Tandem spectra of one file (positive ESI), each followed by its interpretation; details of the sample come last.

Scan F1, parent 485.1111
{485.110, 100} (C23H21F3N2NaO3S+ (precursor)),{303.066, 11},{301.061, 14},{229.165, 11},{227.036, 11},{226.057, 17},{225.058, 10},{216.102, 10},{127.149, 11},{109.102, 11} (C8H13+)
-> Ion formula C23H21F3N2NaO3S+; adduct and structure open. Another ion of the same compound would help confirm this. RT 7.9 min.

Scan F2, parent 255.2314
{135.118, 53} (C10H15+),{121.102, 78} (C9H13+),{111.115, 29} (C8H15+),{111.080, 29} (C7H11O+),{107.085, 79} (C8H11+),{97.102, 32} (C7H13+),{97.064, 56} (C6H9O+),{95.085, 100} (C7H11+),{93.069, 72} (C7H9+),{81.070, 40} (C6H9+)
-> Formula C16H30O2 ([M+H]+), rings plus double bonds: 2. No structure assigned. RT 8.0 min.

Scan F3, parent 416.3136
{167.088, 9},{166.085, 32} (C9H12NO2+),{155.080, 4},{149.058, 9} (C9H9O2+),{122.108, 7},{121.083, 11},{120.081, 100} (C8H10N+),{103.054, 9} (C8H7+),{97.100, 6} (C7H13+),{95.084, 13}
-> C26H42NO3+; most likely C26H41NO3 as [M+H]+. No structure assigned. RT 8.4 min.

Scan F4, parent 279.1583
{277.253, 7},{234.193, 7},{223.106, 7},{208.959, 8},{205.084, 10} (C12H13O3+),{191.147, 7},{150.024, 8},{149.023, 100} (C8H5O3+),{133.108, 6},{121.027, 24} (C7H5O2+)
-> C16H23O4+; most likely C16H22O4 as [M+H]+. No structure assigned. RT 10.0 min.
Possible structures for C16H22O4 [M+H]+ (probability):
- Dibutyl phthalate, CCCCOC(=O)c1ccccc1C(=O)OCCCC: 26%
- Octyl hydrogen phthalate, CCCCCCCCOC(=O)c1ccccc1C(=O)O: 7%
- Diisobutyl phthalate, CC(C)COC(=O)c1ccccc1C(=O)OCC(C)C: 4%
- Butyl isobutyl phthalate, CCCCOC(=O)c1ccccc1C(=O)OCC(C)C: 3%
- not listed: 60%

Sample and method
Source given for the study: environmental samples
Mass spectrometer: maXis
Study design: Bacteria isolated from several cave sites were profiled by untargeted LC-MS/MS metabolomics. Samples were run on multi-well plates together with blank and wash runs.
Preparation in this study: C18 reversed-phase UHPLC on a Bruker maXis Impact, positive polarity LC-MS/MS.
Setting: cave
Material: bacterial isolate
Project: Cave Bacteria Metabolic Profiling
Keywords: Cave Bacteria
